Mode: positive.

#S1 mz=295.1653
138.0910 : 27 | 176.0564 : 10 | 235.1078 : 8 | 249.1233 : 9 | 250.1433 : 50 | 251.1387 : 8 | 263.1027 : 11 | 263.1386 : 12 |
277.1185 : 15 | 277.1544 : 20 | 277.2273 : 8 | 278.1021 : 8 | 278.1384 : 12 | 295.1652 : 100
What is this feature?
Best ion formula, uncertain: C15H23N2O4+. Retention 3.1 min.
Fragment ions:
138.0910 = C8H12NO+
235.1078 = C12H15N2O3+ (C3H8O lost)
249.1233 = C13H17N2O3+ (C2H6O lost)
250.1433 = C14H20NO3+ (CH3NO lost)
251.1387 = C13H19N2O3+ (C2H4O lost)
263.1386 = C14H19N2O3+ (CH4O lost)
277.1544 = C15H21N2O3+ (H2O lost)
278.1384 = C15H20NO4+ (NH3 lost)
295.1652 = precursor

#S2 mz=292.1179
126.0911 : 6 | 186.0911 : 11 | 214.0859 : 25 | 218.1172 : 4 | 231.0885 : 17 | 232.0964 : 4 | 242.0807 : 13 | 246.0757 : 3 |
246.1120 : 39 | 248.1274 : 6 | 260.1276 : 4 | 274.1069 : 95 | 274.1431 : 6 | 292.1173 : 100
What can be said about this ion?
The ion is C15H18NO5+. Retention 2.8 min.
Fragment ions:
126.0911 = C7H12NO+
186.0911 = C12H12NO+
214.0859 = C13H12NO2+ (C2H6O3 lost)
218.1172 = C13H16NO2+ (C2H2O3 lost)
231.0885 = C13H13NO3+•
232.0964 = C13H14NO3+ (C2H4O2 lost)
242.0807 = C14H12NO3+ (CH6O2 lost)
246.1120 = C14H16NO3+ (CH2O2 lost)
248.1274 = C14H18NO3+ (CO2 lost)
274.1069 = C15H16NO4+ (H2O lost)
292.1173 = precursor

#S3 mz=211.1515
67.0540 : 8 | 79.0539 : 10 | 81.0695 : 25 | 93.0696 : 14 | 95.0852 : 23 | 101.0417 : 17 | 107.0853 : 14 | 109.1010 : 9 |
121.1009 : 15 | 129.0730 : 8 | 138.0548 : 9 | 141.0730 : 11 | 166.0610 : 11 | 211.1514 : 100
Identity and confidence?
The ion is C13H23S+. Retention 3.0 min.
Fragment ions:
67.0540 = C5H7+
79.0539 = C6H7+
81.0695 = C6H9+
93.0696 = C7H9+
95.0852 = C7H11+
101.0417 = C5H9S+
107.0853 = C8H11+
109.1010 = C8H13+
121.1009 = C9H13+ (C4H10S lost)
129.0730 = C7H13S+ (C6H10 lost)
141.0730 = C8H13S+ (C5H10 lost)
211.1514 = precursor

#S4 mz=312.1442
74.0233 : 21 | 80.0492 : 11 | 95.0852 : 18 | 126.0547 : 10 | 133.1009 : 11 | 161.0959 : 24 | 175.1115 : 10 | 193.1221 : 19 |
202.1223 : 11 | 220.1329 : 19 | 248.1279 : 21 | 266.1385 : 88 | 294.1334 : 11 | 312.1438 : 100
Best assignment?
3-Pyrrolidineacetic acid, 2-carboxy-4-[(1Z,3E,5R)-5-carboxy-1-methyl-1,3-hexadien-1-yl]-, (2S,3S,4S)-, C15H21NO6, [M+H]+, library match (level 2). SMILES CC(=CC=CC(C)C(=O)O)C1CNC(C(=O)O)C1CC(=O)O. Belongs to Carboxylic acids and derivatives. Retention 3.1 min.
Fragment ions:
80.0492 = C5H6N+
95.0852 = C7H11+
126.0547 = C6H8NO2+
133.1009 = C10H13+
161.0959 = C11H13O+
175.1115 = C12H15O+
193.1221 = C12H17O2+
202.1223 = C13H16NO+
220.1329 = C13H18NO2+ (C2H4O4 lost)
248.1279 = C14H18NO3+ (CH2O2 + H2O lost)
266.1385 = C14H20NO4+ (CH2O2 lost)
294.1334 = C15H20NO5+ (H2O lost)
312.1438 = precursor

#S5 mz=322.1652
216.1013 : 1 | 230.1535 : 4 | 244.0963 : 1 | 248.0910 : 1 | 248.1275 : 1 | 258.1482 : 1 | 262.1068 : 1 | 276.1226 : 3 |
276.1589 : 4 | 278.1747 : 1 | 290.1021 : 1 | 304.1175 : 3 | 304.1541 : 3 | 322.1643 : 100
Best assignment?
Likely formula C17H23NO5 ([M+H]+, ion C17H24NO5+). Retention 3.0 min.
Fragment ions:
216.1013 = C13H14NO2+
230.1535 = C15H20NO+ (C2H4O4 lost)
244.0963 = C14H14NO3+ (C3H10O2 lost)
248.0910 = C13H14NO4+ (C4H10O lost)
248.1275 = C14H18NO3+ (C3H6O2 lost)
258.1482 = C16H20NO2+ (CH2O2 + H2O lost)
262.1068 = C14H16NO4+ (C3H8O lost)
276.1226 = C15H18NO4+ (C2H6O lost)
276.1589 = C16H22NO3+ (CH2O2 lost)
278.1747 = C16H24NO3+ (CO2 lost)
304.1541 = C17H22NO4+ (H2O lost)
322.1643 = precursor

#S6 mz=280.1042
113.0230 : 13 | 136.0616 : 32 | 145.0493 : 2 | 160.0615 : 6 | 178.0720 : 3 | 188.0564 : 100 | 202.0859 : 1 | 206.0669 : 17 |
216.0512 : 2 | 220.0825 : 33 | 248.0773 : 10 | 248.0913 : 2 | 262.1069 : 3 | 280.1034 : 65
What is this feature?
Likely formula C11H13N5O4 ([M+H]+, ion C11H14N5O4+). Likely class: Carboxylic acids and derivatives. Retention 3.0 min.
Ranked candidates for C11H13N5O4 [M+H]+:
COC(=O)CC(Nc1ncnc2nc[nH]c12)C(=O)OC (in silico) (17%)
something else (83%)
Fragment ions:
113.0230 = C5H5O3+
136.0616 = C5H6N5+
160.0615 = C7H6N5+
188.0564 = C8H6N5O+ (C3H8O3 lost)
206.0669 = C8H8N5O2+ (C3H6O2 lost)
220.0825 = C9H10N5O2+ (C2H4O2 lost)
248.0773 = C10H10N5O3+ (CH4O lost)
280.1034 = precursor

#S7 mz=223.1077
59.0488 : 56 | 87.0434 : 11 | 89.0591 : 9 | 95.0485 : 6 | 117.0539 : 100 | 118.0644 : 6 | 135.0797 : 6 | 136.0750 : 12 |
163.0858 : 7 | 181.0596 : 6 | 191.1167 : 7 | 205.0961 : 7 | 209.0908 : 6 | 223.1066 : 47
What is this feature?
Likely formula C11H14N2O3 ([M+H]+, ion C11H15N2O3+). Retention 2.8 min.
Fragment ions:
59.0488 = C3H7O+
87.0434 = C4H7O2+
95.0485 = C6H7O+
117.0539 = C5H9O3+
118.0644 = C8H8N+
135.0797 = C9H11O+ (C2H4N2O2 lost)
136.0750 = C8H10NO+ (C3H5NO2 lost)
163.0858 = C9H11N2O+ (C2H4O2 lost)
181.0596 = C8H9N2O3+ (C3H6 lost)
205.0961 = C11H13N2O2+ (H2O lost)
209.0908 = C10H13N2O3+ (CH2 lost)
223.1066 = precursor

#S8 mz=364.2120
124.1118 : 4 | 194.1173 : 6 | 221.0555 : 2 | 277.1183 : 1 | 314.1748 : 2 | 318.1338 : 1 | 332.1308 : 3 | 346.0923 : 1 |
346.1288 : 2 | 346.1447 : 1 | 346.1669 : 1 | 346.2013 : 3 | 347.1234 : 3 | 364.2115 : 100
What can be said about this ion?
The ion is C20H30NO5+. Retention 2.9 min.
Fragment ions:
124.1118 = C8H14N+
194.1173 = C11H16NO2+
314.1748 = C19H24NO3+ (CH6O2 lost)
346.2013 = C20H28NO4+ (H2O lost)
364.2115 = precursor

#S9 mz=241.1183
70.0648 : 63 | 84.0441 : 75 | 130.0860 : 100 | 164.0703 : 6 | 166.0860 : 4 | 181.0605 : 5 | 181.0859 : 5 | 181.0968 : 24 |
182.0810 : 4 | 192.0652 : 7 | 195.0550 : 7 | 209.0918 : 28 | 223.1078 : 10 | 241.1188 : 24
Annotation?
The ion is C11H17N2O4+. Likely class: Carboxylic acids and derivatives. May be an in-source fragment. Retention 2.9 min.
Fragment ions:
70.0648 = C4H8N+
84.0441 = C4H6NO+
130.0860 = C6H12NO2+
164.0703 = C9H10NO2+ (C2H7NO2 lost)
166.0860 = C9H12NO2+ (C2H5NO2 lost)
181.0605 = C8H9N2O3+ (C3H8O lost)
181.0859 = C10H13O3+ (CH4N2O lost)
181.0968 = C9H13N2O2+ (C2H4O2 lost)
182.0810 = C9H12NO3+ (C2H5NO lost)
192.0652 = C10H10NO3+ (CH7NO lost)
209.0918 = C10H13N2O3+ (CH4O lost)
223.1078 = C11H15N2O3+ (H2O lost)
241.1188 = precursor

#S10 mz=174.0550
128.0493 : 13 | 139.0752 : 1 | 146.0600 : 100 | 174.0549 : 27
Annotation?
Likely formula C10H7NO2 ([M+H]+, ion C10H8NO2+). Retention 2.9 min.
Ranked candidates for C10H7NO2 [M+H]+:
2-quinolinecarboxylic acid, O=C(O)c1ccc2ccccc2n1 (26%)
N-Phenylmaleimide, O=C1C=CC(=O)N1c1ccccc1 (8%)
something else (66%)
Fragment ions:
128.0493 = C9H6N+ (CH2O2 lost)
146.0600 = C9H8NO+ (CO lost)
174.0549 = precursor

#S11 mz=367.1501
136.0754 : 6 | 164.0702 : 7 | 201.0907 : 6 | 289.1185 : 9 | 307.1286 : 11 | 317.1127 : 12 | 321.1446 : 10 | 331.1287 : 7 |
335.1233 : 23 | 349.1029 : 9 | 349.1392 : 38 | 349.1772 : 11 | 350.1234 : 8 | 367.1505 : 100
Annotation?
The ion is C17H23N2O7+. Retention 3.0 min.
Fragment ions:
136.0754 = C8H10NO+
164.0702 = C9H10NO2+
201.0907 = C13H13O2+
289.1185 = C15H17N2O4+ (C2H6O3 lost)
307.1286 = C15H19N2O5+ (C2H4O2 lost)
317.1127 = C16H17N2O5+ (CH6O2 lost)
321.1446 = C16H21N2O5+ (CH2O2 lost)
331.1287 = C17H19N2O5+ (2 H2O lost)
335.1233 = C16H19N2O6+ (CH4O lost)
349.1392 = C17H21N2O6+ (H2O lost)
350.1234 = C17H20NO7+ (NH3 lost)
367.1505 = precursor

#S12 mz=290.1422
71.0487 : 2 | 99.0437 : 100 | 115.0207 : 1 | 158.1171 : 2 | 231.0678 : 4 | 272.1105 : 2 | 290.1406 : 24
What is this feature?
The ion is C13H24NO4S+. Retention 3.1 min.
Fragment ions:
99.0437 = C5H7O2+
231.0678 = C10H15O4S+ (C3H9N lost)
290.1406 = precursor

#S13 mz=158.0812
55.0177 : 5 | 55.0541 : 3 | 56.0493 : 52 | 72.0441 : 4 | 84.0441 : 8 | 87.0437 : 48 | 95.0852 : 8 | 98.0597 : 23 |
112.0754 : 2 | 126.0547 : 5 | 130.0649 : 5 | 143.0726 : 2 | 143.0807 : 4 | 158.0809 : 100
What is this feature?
The ion is C7H12NO3+. Retention 3.1 min.
Fragment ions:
55.0177 = C3H3O+
55.0541 = C4H7+
56.0493 = C3H6N+
72.0441 = C3H6NO+ (C4H6O2 lost)
84.0441 = C4H6NO+ (C3H6O2 lost)
87.0437 = C4H7O2+ (C3H5NO lost)
98.0597 = C5H8NO+ (C2H4O2 lost)
112.0754 = C6H10NO+ (CH2O2 lost)
126.0547 = C6H8NO2+ (CH4O lost)
158.0809 = precursor

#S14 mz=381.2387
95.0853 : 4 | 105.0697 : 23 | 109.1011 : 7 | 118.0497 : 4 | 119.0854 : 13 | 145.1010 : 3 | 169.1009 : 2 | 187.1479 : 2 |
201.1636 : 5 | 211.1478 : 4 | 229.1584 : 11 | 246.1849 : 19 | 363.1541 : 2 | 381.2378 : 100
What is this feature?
Best ion formula, uncertain: C20H33N2O5+. This ion alone may not settle the call. Retention 3.2 min.
Fragment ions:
95.0853 = C7H11+
105.0697 = C8H9+
109.1011 = C8H13+
118.0497 = C4H8NO3+
119.0854 = C9H11+
145.1010 = C11H13+
169.1009 = C13H13+
187.1479 = C14H19+
201.1636 = C15H21+
229.1584 = C16H21O+
246.1849 = C16H24NO+
381.2378 = precursor

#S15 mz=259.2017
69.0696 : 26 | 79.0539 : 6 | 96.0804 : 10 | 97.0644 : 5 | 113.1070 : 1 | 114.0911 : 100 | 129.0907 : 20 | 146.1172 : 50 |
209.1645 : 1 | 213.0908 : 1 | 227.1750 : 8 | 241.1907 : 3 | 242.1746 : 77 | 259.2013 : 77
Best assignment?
Likely formula C13H26N2O3 ([M+H]+, ion C13H27N2O3+). Likely class: Fatty Acyls. Retention 3.0 min.
Ranked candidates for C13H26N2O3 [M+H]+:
methyl 6-(6-aminohexanoylamino)hexanoate, COC(=O)CCCCCNC(=O)CCCCCN (in silico) (14%)
something else (86%)
Fragment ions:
69.0696 = C5H9+
79.0539 = C6H7+
96.0804 = C6H10N+
97.0644 = C6H9O+
114.0911 = C6H12NO+
129.0907 = C7H13O2+
146.1172 = C7H16NO2+
227.1750 = C12H23N2O2+ (CH4O lost)
242.1746 = C13H24NO3+ (NH3 lost)
259.2013 = precursor

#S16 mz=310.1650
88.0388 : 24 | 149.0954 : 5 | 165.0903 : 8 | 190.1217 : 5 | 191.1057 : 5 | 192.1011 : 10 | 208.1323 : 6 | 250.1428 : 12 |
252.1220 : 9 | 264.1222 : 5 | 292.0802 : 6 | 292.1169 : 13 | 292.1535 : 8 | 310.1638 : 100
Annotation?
The ion is C16H24NO5+. Retention 3.0 min.
Fragment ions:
88.0388 = C3H6NO2+
149.0954 = C10H13O+
165.0903 = C10H13O2+
190.1217 = C12H16NO+
191.1057 = C12H15O2+
192.1011 = C11H14NO2+
208.1323 = C12H18NO2+
250.1428 = C14H20NO3+ (C2H4O2 lost)
252.1220 = C13H18NO4+ (C3H6O lost)
264.1222 = C14H18NO4+ (C2H6O lost)
292.1535 = C16H22NO4+ (H2O lost)
310.1638 = precursor

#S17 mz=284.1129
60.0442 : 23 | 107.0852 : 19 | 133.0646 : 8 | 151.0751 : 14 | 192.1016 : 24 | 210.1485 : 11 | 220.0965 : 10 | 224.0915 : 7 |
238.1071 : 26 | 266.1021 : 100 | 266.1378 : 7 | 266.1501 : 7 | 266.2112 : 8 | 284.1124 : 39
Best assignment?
Likely formula C13H17NO6 ([M+H]+, ion C13H18NO6+). Retention 3.0 min.
Fragment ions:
60.0442 = C2H6NO+
107.0852 = C8H11+
133.0646 = C9H9O+
151.0751 = C9H11O2+
192.1016 = C11H14NO2+ (C2H4O4 lost)
220.0965 = C12H14NO3+ (CH2O2 + H2O lost)
224.0915 = C11H14NO4+ (C2H4O2 lost)
238.1071 = C12H16NO4+ (CH2O2 lost)
266.1021 = C13H16NO5+ (H2O lost)
284.1124 = precursor

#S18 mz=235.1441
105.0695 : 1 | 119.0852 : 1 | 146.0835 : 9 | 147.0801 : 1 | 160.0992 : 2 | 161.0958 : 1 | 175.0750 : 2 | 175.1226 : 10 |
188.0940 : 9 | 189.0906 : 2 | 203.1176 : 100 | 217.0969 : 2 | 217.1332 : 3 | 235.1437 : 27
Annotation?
Likely formula C13H18N2O2 ([M+H]+, ion C13H19N2O2+). Retention 3.1 min.
Fragment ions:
175.1226 = C11H15N2+ (C2H4O2 lost)
203.1176 = C12H15N2O+ (CH4O lost)
235.1437 = precursor

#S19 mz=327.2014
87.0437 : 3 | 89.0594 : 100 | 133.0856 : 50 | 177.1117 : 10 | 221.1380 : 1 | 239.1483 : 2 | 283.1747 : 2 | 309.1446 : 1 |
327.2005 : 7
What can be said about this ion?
The ion is C14H31O8+. Likely class: Organooxygen compounds. Retention 3.0 min.
Fragment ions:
89.0594 = C4H9O2+
133.0856 = C6H13O3+
177.1117 = C8H17O4+
327.2005 = precursor

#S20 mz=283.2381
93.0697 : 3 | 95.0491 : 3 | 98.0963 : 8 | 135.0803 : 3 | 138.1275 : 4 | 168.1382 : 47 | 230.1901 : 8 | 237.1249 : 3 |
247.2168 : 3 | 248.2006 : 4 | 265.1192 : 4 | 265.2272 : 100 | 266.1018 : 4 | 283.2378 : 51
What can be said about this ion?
The ion is C16H31N2O2+. Retention 2.9 min.
Fragment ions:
98.0963 = C6H12N+
168.1382 = C10H18NO+
230.1901 = C16H24N+ (2 H2O + NH3 lost)
265.2272 = C16H29N2O+ (H2O lost)
283.2378 = precursor

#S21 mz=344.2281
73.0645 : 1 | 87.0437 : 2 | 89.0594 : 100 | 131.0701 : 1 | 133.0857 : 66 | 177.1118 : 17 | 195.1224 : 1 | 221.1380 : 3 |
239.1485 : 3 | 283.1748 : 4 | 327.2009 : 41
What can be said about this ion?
C14H30O8, seen as [M+NH4]+; assigned to heptaethylene glycol, OCCOCCOCCOCCOCCOCCOCCO. Likely class: Organooxygen compounds. Retention 3.0 min.
Ranked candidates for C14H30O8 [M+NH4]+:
heptaethylene glycol, OCCOCCOCCOCCOCCOCCOCCO (96%)
something else (4%)
Fragment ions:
89.0594 = C4H9O2+
133.0857 = C6H13O3+
177.1118 = C8H17O4+
327.2009 = C14H31O8+ (NH3 lost)

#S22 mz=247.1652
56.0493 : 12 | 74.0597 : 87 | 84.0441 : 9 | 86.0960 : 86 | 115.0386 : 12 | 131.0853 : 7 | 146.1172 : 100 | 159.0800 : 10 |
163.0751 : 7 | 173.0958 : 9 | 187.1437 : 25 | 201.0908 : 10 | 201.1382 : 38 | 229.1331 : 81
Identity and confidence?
Likely formula C11H22N2O4 ([M+H]+, ion C11H23N2O4+). Likely class: Carboxylic acids and derivatives. Retention 3.1 min.
Ranked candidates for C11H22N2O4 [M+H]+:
COC(=O)C(CC(C)C)NC(=O)C(N)C(C)O (in silico) (10%)
CCC(C)C(NC(=O)C(N)C(C)O)C(=O)OC (in silico) (3%)
something else (87%)
Fragment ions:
56.0493 = C3H6N+
74.0597 = C3H8NO+
84.0441 = C4H6NO+
86.0960 = C5H12N+
115.0386 = C5H7O3+
131.0853 = C10H11+
146.1172 = C7H16NO2+
187.1437 = C9H19N2O2+ (C2H4O2 lost)

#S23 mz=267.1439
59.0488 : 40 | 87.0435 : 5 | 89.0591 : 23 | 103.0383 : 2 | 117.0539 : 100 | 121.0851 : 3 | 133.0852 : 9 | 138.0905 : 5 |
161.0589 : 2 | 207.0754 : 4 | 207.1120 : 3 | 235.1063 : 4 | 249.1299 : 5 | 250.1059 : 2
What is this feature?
Likely formula C11H22O7 ([M+H]+, ion C11H23O7+). Likely class: Carboxylic acids and derivatives. Retention 3.2 min.
Ranked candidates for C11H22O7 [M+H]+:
COC(=O)COCCOCCOCCOCCO (22%)
something else (78%)
Fragment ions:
59.0488 = C3H7O+
87.0435 = C4H7O2+
89.0591 = C4H9O2+
117.0539 = C5H9O3+
133.0852 = C6H13O3+

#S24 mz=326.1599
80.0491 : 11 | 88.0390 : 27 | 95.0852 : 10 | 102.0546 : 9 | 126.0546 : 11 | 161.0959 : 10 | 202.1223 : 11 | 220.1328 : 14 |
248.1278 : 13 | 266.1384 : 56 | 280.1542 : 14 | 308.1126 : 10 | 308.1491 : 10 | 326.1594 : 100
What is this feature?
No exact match. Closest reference: 3-Pyrrolidineacetic acid, 2-carboxy-4-[(1Z,3E,5R)-5-carboxy-1-methyl-1,3-hexadien-1-yl]-, (2S,3S,4S)-, CC(=CC=CC(C)C(=O)O)C1CNC(C(=O)O)C1CC(=O)O ([M+H]+ 312.1442), shifted by +14.0157 (+CH2). 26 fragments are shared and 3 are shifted. Formula C16H23NO6, [M+H]+. Most simply one more CH2 (methylated form or homolog), position undetermined. The scaffold is a hypothesis. Retention 3.0 min.
Fragment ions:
80.0491 = C5H6N+
88.0390 = C3H6NO2+
95.0852 = C7H11+
102.0546 = C4H8NO2+
126.0546 = C6H8NO2+
161.0959 = C11H13O+
202.1223 = C13H16NO+
220.1328 = C13H18NO2+
248.1278 = C14H18NO3+ (C2H6O3 lost)
266.1384 = C14H20NO4+ (C2H4O2 lost)
280.1542 = C15H22NO4+ (CH2O2 lost)
308.1491 = C16H22NO5+ (H2O lost)
326.1594 = precursor

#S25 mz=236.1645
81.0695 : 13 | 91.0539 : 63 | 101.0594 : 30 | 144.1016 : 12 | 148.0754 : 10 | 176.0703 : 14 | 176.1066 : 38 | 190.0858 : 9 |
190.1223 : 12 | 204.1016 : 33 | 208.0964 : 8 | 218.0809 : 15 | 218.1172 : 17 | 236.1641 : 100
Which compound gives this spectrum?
The ion is C14H22NO2+. This ion alone may not settle the call. Retention 3.1 min.
Fragment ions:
81.0695 = C6H9+
91.0539 = C7H7+
101.0594 = C5H9O2+
144.1016 = C7H14NO2+ (C7H8 lost)
148.0754 = C9H10NO+ (C5H12O lost)
176.1066 = C11H14NO+ (C3H8O lost)
190.1223 = C12H16NO+ (C2H6O lost)
236.1641 = precursor

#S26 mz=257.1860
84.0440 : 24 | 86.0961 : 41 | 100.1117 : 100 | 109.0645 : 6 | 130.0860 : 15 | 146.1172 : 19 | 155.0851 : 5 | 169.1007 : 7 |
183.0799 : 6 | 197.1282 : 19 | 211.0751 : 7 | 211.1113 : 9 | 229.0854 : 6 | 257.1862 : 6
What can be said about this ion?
The ion is C13H25N2O3+. Likely class: Carboxylic acids and derivatives. Retention 3.2 min.
Fragment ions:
84.0440 = C4H6NO+
86.0961 = C5H12N+
100.1117 = C6H14N+
109.0645 = C7H9O+
130.0860 = C6H12NO2+
146.1172 = C7H16NO2+
197.1282 = C10H17N2O2+ (C3H8O lost)
257.1862 = precursor

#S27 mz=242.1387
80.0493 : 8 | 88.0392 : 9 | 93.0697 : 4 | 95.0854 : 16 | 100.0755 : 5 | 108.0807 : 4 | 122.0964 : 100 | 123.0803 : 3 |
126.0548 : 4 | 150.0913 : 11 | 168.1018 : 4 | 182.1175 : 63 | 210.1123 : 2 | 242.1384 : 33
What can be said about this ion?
The ion is C12H20NO4+. Likely class: Carboxylic acids and derivatives. Retention 3.1 min.
Fragment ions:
80.0493 = C5H6N+
88.0392 = C3H6NO2+
93.0697 = C7H9+
95.0854 = C7H11+
100.0755 = C5H10NO+
122.0964 = C8H12N+
126.0548 = C6H8NO2+
150.0913 = C9H12NO+ (C3H8O3 lost)
168.1018 = C9H14NO2+ (C3H6O2 lost)
182.1175 = C10H16NO2+ (C2H4O2 lost)
242.1384 = precursor

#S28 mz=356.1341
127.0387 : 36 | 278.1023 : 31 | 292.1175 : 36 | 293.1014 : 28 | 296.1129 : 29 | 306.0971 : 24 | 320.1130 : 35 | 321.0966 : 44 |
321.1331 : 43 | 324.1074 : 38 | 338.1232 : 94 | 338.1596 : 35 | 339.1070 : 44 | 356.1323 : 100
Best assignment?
The ion is C16H22NO8+. Retention 3.2 min.
Fragment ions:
127.0387 = C6H7O3+
278.1023 = C14H16NO5+ (C2H6O3 lost)
292.1175 = C15H18NO5+ (CH2O2 + H2O lost)
293.1014 = C15H17O6+ (CH5NO2 lost)
296.1129 = C14H18NO6+ (C2H4O2 lost)
306.0971 = C15H16NO6+ (CH6O2 lost)
320.1130 = C16H18NO6+ (2 H2O lost)
321.0966 = C16H17O7+ (H2O + NH3 lost)
324.1074 = C15H18NO7+ (CH4O lost)
338.1232 = C16H20NO7+ (H2O lost)
339.1070 = C16H19O8+ (NH3 lost)
356.1323 = precursor

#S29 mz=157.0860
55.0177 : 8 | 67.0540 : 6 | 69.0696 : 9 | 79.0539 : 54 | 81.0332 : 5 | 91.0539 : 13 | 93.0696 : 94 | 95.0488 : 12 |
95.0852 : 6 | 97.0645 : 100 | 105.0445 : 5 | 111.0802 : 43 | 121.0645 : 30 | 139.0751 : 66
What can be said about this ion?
The ion is C8H13O3+. Retention 2.9 min.
Fragment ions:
55.0177 = C3H3O+
67.0540 = C5H7+ (C3H6O3 lost)
69.0696 = C5H9+ (C3H4O3 lost)
79.0539 = C6H7+ (C2H6O3 lost)
81.0332 = C5H5O+ (C3H8O2 lost)
91.0539 = C7H7+ (CH6O3 lost)
93.0696 = C7H9+ (CH2O2 + H2O lost)
95.0488 = C6H7O+ (C2H6O2 lost)
95.0852 = C7H11+ (CH2O3 lost)
97.0645 = C6H9O+ (C2H4O2 lost)
111.0802 = C7H11O+ (CH2O2 lost)
121.0645 = C8H9O+ (2 H2O lost)
139.0751 = C8H11O2+ (H2O lost)

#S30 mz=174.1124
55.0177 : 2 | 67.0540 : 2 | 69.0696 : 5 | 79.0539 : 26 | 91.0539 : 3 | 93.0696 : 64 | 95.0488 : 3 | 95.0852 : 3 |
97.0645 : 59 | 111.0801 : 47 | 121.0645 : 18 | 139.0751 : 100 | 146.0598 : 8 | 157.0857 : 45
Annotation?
The ion is C8H16NO3+. Retention 2.9 min.
Fragment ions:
69.0696 = C5H9+
79.0539 = C6H7+ (C2H9NO3 lost)
93.0696 = C7H9+ (CH7NO3 lost)
97.0645 = C6H9O+ (C2H7NO2 lost)
111.0801 = C7H11O+ (CH5NO2 lost)
121.0645 = C8H9O+ (2 H2O + NH3 lost)
139.0751 = C8H11O2+ (H2O + NH3 lost)
157.0857 = C8H13O3+ (NH3 lost)

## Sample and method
MS platform: Orbitrap Fusion Lumos
This injection: method: positive mode, MS2, Orbitrap Fusion Lumos; material: marine dissolved organic matter
Dataset: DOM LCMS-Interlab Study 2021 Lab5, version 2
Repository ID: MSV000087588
